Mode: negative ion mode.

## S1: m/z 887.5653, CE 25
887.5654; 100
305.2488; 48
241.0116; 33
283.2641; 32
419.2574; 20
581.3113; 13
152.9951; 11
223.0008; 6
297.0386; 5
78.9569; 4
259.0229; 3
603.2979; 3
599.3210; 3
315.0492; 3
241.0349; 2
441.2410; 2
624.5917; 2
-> Head-group and chain ions give phosphatidylinositol: PI 18:0_20:3, C47H85O13P, [M-H]-. Chain lengths come from the fragments; sn-positions and double-bond positions are open. It comes off at 539 s.

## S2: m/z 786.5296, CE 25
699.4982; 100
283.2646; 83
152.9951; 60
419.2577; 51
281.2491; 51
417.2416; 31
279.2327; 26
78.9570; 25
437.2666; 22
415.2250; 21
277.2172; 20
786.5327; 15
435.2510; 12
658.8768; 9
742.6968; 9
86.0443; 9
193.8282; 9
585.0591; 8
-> Fragments: 699.4982 C39H72O8P-, 419.2577 C21H40O6P-, 283.2646 C18H35O2-, 152.9951 C3H6O5P-. phosphatidylserine; PS 36:2; C42H78NO10P; [M-H]-. It comes off at 522 s.

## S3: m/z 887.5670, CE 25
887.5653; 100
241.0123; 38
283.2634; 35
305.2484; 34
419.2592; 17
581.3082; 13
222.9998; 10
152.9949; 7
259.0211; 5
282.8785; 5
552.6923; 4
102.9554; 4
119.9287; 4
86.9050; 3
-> phosphatidylinositol; PI 18:0_20:3; C47H85O13P; [M-H]-. Chain lengths come from the fragments; sn-positions and double-bond positions are open. It comes off at 528 s.

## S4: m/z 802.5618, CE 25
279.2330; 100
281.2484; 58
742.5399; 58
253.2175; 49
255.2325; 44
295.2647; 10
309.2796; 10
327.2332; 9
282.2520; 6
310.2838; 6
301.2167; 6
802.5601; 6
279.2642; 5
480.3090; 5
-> Level 3: PC 34:2 | C42H80NO8P | [M+HCOO]-. It comes off at 539 s.

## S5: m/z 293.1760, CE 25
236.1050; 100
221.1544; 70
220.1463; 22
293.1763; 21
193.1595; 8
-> Composition C17H25O4-; not identified further. It comes off at 520 s.

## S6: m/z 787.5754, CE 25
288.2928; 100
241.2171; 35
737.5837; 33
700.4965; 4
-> Unknown. It comes off at 530 s.

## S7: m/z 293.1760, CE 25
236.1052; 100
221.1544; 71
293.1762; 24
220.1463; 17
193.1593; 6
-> Peaks explained: 221.1544 C14H21O2-, 193.1593 C13H21O-. Composition C17H25O4-; not identified further. It comes off at 526 s.

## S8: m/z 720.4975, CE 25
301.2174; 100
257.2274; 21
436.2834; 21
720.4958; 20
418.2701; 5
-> Composition C41H71NO7P-; not identified further. It comes off at 515 s.

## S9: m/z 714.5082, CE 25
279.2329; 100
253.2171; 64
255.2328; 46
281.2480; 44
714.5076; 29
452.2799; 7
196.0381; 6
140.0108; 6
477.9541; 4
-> [M-H]- of PE 34:2, C39H74NO8P (rule-based lipid annotation). It comes off at 538 s.

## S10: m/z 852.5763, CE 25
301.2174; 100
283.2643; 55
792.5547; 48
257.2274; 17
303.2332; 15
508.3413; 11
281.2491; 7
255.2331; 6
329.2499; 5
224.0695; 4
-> Head-group and chain ions give phosphatidylcholine: PC 18:0_20:5, C46H82NO8P, [M+HCOO]-. It comes off at 528 s.

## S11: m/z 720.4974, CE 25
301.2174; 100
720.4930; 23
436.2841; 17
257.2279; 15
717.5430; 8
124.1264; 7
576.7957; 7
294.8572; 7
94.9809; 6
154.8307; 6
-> C41H71NO7P-; most likely C41H72NO7P as [M-H]-. No structure assigned. It comes off at 524 s.

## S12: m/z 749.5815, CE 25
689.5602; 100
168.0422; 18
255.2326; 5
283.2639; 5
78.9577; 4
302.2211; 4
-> Lipid: SM 34:0;O2 (C39H81N2O6P, [M+HCOO]-). Only the total of carbons and double bonds is known. It comes off at 522 s.

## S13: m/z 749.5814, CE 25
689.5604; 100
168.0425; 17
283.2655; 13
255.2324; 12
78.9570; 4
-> Fragments are those of a sphingomyelin. Mass fits SM 34:0;O2, C39H81N2O6P, as [M+HCOO]-. It comes off at 529 s.

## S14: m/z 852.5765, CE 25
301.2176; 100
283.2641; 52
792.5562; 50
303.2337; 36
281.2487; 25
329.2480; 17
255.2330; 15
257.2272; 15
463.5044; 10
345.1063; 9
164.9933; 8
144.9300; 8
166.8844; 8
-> phosphatidylcholine; PC 38:5; C46H82NO8P; [M+HCOO]-. It comes off at 537 s.

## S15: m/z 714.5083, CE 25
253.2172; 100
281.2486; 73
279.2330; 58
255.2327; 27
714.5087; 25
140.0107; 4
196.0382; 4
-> PE 34:2, C39H74NO8P, [M-H]-; phosphatidylethanolamine by its class-specific fragments. Only the total of carbons and double bonds is known. It comes off at 530 s.

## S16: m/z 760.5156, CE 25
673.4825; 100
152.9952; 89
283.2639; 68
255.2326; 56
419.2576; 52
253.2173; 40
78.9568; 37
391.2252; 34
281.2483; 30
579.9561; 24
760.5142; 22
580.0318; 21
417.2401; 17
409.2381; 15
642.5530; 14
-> PS 34:1, C40H76NO10P, [M-H]-; phosphatidylserine by its class-specific fragments. It comes off at 511 s.

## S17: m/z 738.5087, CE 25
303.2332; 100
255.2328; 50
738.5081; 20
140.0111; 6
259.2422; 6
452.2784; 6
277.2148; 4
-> Fragment formulas: 303.2332 C20H31O2-, 259.2422 C19H31-, 255.2328 C16H31O2-, 140.0111 C2H7NO4P-. Lipid: PE 16:0_20:4 (C41H74NO8P, [M-H]-). It comes off at 517 s.

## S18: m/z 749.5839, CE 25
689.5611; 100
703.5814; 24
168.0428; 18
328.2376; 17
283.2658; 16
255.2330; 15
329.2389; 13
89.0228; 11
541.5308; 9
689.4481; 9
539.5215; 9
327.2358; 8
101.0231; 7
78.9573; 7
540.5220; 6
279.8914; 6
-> Fragment formulas: 689.5611 C38H78N2O6P-, 541.5308 C33H69N2O3-, 255.2330 C16H31O2-, 168.0428 C4H11NO4P-. Lipid: SM 34:0;O2 (C39H81N2O6P, [M+HCOO]-). Sum composition; the individual chains are not resolved. It comes off at 537 s.

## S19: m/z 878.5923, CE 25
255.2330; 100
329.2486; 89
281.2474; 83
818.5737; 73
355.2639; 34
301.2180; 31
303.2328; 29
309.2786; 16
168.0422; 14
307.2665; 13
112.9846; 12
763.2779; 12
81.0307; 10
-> phosphatidylcholine; PC 40:6; C48H84NO8P; [M+HCOO]-. It comes off at 525 s.

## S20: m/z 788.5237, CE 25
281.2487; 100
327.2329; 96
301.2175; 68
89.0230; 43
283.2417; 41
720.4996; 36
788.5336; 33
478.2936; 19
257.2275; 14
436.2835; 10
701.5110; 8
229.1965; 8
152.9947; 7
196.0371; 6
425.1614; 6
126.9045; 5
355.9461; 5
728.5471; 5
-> Level 3: PE 18:1_22:6 | C45H76NO8P | [M-H]-. It comes off at 514 s.

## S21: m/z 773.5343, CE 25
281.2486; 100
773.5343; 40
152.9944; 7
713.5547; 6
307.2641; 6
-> PG 18:1_18:1, C42H79O10P, [M-H]-; phosphatidylglycerol (or its isomer BMP) by its class-specific fragments. It comes off at 517 s.

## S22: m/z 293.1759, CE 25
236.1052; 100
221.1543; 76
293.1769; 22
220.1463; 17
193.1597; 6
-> Peaks explained: 221.1543 C14H21O2-, 193.1597 C13H21O-. Composition C17H25O4-; not identified further. It comes off at 513 s.

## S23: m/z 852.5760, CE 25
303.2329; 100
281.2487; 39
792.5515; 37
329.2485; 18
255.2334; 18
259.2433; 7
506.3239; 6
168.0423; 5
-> Lipid: PC 38:5 (C46H82NO8P, [M+HCOO]-). It comes off at 520 s.

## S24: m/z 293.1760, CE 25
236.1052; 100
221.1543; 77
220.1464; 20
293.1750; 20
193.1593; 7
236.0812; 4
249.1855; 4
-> Composition C17H25O4-; not identified further. It comes off at 534 s.

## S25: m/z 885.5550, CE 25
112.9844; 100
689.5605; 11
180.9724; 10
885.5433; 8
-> No confident match or formula. It comes off at 514 s.

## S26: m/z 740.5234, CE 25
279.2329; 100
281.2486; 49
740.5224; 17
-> Assigned ions: 281.2486 C18H33O2-, 279.2329 C18H31O2-. [M-H]- of PE 18:1_18:2, C41H76NO8P (rule-based lipid annotation). Double-bond positions are not determined. It comes off at 535 s.

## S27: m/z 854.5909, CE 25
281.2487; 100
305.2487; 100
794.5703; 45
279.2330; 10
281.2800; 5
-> Peaks explained: 305.2487 C20H33O2-, 281.2487 C18H33O2-. Head-group and chain ions give phosphatidylcholine: PC 18:1_20:3, C46H84NO8P, [M+HCOO]-. It comes off at 535 s.

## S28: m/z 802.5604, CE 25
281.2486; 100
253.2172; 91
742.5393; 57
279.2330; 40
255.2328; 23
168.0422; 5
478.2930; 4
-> Fragment formulas: 742.5393 C41H77NO8P-, 281.2486 C18H33O2-, 253.2172 C16H29O2-. PC 16:1_18:1, C42H80NO8P, [M+HCOO]-; phosphatidylcholine by its class-specific fragments. Chain lengths come from the fragments; sn-positions and double-bond positions are open. It comes off at 512 s.

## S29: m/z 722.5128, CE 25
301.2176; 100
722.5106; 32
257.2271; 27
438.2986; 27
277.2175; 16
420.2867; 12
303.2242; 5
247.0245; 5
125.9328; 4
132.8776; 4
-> C41H73NO7P-; most likely C41H74NO7P as [M-H]-. No structure assigned. Class: Glycerophospholipids. It comes off at 524 s.

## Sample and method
Organism: Homo sapiens
Acquired on: Thermo Q Exactive Orbitrap
Study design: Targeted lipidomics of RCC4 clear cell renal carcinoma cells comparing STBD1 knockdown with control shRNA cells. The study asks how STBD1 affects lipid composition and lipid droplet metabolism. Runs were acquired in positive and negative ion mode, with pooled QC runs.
Run details: method: negative ion mode; strain: RCC4; genotype: STBD1 knockdown (shSTBD1); medium: DMEM with 10% fetal bovine serum; extract: methanol-chloroform lipid extraction; material: renal cancer cells
Title: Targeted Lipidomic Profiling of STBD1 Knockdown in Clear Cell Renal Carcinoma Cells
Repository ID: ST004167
